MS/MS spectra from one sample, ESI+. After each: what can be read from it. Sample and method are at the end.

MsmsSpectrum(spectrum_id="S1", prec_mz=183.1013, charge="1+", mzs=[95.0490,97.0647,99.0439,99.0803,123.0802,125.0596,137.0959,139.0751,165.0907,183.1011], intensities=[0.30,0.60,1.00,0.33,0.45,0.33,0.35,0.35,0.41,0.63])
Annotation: Composition C10H15O3+; not identified further. RT = 134 s

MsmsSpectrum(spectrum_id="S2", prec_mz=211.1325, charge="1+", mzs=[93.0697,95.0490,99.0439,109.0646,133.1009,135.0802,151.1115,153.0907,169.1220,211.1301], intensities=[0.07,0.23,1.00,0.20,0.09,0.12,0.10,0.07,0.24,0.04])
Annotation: Composition C12H19O3+; not identified further. RT = 134 s

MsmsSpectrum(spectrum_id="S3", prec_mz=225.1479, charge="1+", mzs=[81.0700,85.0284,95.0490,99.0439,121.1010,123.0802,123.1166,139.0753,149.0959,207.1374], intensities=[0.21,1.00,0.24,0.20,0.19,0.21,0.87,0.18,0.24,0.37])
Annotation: Composition C13H21O3+; not identified further. RT = 137 s

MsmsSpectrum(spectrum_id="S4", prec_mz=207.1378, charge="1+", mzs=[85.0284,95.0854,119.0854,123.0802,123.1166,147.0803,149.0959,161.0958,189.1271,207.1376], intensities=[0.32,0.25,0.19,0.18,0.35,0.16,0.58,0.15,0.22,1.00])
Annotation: Composition C13H19O2+; not identified further. RT = 138 s

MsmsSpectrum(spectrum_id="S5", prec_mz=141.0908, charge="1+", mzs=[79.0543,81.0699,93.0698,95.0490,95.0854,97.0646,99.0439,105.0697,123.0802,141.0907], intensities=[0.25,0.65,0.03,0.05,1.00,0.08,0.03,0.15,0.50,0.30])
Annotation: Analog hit: Terrein | CC=CC1=CC(=O)C(O)C1O | [M+H]+ | delta -13.9793 | +H2 -O. So [M+H]+ of C8H12O2. Suggests a carbonyl reduced to CH2. RT = 140 s

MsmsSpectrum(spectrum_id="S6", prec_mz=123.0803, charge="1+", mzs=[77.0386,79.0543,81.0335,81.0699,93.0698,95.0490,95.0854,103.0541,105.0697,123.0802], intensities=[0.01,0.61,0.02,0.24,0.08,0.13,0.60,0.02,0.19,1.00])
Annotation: Composition C8H11O+; not identified further. RT = 140 s

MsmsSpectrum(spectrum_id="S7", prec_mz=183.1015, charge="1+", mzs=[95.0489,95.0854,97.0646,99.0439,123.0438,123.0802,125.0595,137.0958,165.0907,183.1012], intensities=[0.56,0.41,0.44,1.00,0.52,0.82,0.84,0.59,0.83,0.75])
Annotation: Composition C10H15O3+; not identified further. RT = 141 s

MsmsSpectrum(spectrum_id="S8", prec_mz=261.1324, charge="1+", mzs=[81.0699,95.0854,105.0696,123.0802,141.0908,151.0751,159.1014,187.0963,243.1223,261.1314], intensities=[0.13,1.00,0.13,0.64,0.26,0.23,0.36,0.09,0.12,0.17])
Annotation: Tentative composition C12H21O6+. RT = 142 s

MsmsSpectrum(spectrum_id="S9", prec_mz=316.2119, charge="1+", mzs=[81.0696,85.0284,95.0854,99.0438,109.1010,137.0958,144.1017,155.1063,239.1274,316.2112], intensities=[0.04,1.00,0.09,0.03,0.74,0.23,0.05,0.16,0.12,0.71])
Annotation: Fragments are those of a acylcarnitine. Mass fits CAR 9:1;O, C16H29NO5, as [M+H]+. The places of the oxygens and of any double bond are not determined. RT = 142 s

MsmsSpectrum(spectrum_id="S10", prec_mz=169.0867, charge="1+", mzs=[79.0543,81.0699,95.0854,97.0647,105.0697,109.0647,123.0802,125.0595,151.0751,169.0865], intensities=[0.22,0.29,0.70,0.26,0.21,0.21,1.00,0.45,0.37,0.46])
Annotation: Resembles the [M+H]+ spectrum of Terrein (CCCC1CC(=O)C(=O)C1=O, m/z 155.0703); the precursor differs by +CH2. So [M+H]+ of C9H12O3. The formula is firmer than the structure. RT = 143 s

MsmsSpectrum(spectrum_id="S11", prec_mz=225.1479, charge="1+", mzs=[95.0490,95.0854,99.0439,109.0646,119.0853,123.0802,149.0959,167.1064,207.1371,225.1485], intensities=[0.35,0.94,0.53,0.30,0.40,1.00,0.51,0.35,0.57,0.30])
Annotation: Ion C13H21O3+, likely [M+H]+ of C13H20O3; structure open. RT = 143 s

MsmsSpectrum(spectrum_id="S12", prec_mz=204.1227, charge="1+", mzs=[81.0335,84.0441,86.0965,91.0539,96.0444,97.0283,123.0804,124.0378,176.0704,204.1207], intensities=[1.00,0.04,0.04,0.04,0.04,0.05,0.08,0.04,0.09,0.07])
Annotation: Composition C9H18NO4+; not identified further. RT = 145 s

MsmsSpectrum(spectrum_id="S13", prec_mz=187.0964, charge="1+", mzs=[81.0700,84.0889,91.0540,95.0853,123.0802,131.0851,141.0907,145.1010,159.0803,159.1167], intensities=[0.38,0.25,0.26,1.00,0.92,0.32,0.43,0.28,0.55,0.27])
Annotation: Composition C9H15O4+; not identified further. RT = 145 s

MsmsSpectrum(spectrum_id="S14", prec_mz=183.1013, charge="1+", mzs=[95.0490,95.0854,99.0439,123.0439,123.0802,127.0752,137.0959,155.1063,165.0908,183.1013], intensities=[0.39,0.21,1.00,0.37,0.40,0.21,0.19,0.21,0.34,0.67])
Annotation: Composition C10H15O3+; not identified further. RT = 147 s

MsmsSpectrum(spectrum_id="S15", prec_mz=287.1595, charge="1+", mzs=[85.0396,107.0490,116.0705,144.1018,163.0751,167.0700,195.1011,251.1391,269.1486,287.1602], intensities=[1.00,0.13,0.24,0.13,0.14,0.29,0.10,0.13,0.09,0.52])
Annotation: Tentative composition C13H23N2O5+. Likely class: Carboxylic acids and derivatives. RT = 147 s

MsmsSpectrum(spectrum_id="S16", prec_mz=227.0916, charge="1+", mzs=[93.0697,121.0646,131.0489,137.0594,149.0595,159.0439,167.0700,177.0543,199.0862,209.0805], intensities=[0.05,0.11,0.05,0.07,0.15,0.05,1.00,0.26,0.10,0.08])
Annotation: Ion C11H15O5+, likely [M+H]+ of C11H14O5; structure open. RT = 148 s

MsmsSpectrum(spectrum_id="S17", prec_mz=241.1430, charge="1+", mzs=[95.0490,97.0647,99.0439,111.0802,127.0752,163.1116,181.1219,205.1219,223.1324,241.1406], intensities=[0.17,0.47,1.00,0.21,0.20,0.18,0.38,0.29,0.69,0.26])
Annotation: Composition C13H21O4+; not identified further. RT = 148 s

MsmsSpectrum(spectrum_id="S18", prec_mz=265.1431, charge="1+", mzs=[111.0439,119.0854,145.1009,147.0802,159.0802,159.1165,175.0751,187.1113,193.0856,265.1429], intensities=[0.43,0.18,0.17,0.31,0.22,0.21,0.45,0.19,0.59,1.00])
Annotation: Composition C15H21O4+; not identified further. RT = 149 s

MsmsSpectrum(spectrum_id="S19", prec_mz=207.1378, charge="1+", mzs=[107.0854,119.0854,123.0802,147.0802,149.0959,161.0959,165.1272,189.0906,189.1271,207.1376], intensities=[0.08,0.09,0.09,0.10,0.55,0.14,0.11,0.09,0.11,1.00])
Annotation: Composition C13H19O2+; not identified further. RT = 150 s

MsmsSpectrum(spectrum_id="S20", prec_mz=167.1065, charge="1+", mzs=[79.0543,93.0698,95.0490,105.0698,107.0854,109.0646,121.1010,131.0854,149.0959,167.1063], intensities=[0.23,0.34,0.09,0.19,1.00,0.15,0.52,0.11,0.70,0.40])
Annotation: Composition C10H15O2+; not identified further. RT = 151 s

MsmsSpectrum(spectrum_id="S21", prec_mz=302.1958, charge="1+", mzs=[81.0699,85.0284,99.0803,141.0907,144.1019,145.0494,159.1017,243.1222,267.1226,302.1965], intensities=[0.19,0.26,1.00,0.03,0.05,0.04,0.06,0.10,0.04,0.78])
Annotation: Composition C15H28NO5+; not identified further. RT = 151 s

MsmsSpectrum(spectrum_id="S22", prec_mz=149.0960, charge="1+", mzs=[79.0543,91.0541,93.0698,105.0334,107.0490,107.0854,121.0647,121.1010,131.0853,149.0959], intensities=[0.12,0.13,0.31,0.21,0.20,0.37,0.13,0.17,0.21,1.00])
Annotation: Composition C10H13O+; not identified further. RT = 152 s

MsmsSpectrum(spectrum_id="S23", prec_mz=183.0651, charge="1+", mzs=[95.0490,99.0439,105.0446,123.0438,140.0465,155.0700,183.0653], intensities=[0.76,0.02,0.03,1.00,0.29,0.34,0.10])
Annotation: Ion C9H11O4+, likely [M+H]+ of C9H10O4; structure open. RT = 155 s.
Ranked candidates for C9H10O4 [M+H]+: Syringaldehyde, COc1cc(C=O)cc(OC)c1O, p=28% | 5-hydroxy-2,4-dimethoxybenzaldehyde, COc1cc(OC)c(C=O)cc1O, p=3% | 4-hydroxy-2,5-dimethoxybenzaldehyde, COc1cc(C=O)c(OC)cc1O, p=3% | something else, p=66%

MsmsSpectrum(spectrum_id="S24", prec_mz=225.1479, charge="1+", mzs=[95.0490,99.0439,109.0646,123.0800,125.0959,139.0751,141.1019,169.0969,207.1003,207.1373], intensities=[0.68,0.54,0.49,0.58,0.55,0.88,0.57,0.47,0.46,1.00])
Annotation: Composition C13H21O3+; not identified further. RT = 157 s

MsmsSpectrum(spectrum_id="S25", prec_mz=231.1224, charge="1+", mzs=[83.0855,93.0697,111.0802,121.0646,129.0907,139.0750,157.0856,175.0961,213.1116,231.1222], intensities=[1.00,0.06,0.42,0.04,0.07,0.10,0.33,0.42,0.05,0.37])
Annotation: Composition C11H19O5+; not identified further. RT = 157 s.
Ranked candidates for C11H18O5 [M+H]+: 8-(oxiran-2-ylmethoxy)-8-oxooctanoic acid, O=C(O)CCCCCCC(=O)OCC1CO1, p=24% | O=C1CCCCCCC(=O)OC(CO)CO1 (in silico), p=3% | something else, p=73%

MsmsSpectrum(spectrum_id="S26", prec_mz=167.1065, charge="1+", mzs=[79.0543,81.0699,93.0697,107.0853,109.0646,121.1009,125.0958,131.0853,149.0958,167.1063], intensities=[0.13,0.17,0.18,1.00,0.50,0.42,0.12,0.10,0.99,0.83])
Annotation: Composition C10H15O2+; not identified further. RT = 158 s

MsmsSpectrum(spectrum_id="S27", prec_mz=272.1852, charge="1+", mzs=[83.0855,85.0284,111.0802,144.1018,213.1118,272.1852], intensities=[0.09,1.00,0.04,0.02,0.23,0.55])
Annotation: [M+H]+ of CAR 7:1, C14H25NO4 (rule-based lipid annotation). Double-bond position and branching are not determined. RT = 160 s

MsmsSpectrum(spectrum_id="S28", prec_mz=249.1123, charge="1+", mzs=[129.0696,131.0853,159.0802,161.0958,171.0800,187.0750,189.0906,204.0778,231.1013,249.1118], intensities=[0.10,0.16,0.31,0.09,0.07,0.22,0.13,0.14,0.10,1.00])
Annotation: Composition C14H17O4+; not identified further. RT = 164 s

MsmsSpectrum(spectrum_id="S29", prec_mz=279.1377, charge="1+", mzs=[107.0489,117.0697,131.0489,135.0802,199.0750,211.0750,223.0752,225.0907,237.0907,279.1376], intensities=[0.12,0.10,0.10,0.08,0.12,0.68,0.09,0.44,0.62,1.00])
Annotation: Composition C19H19O2+; not identified further. RT = 164 s

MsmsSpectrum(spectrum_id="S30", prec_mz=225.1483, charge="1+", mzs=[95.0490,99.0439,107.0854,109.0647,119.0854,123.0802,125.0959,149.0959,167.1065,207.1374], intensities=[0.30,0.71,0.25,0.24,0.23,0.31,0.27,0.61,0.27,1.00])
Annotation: Ion C13H21O3+, likely [M+H]+ of C13H20O3; structure open. RT = 164 s

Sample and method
Species named by the depositors: Homo sapiens
Acquired on: Q Exactive
Material: surface swab
Extract: ethanol
Setting: house
Data set: Homechem LCMS data
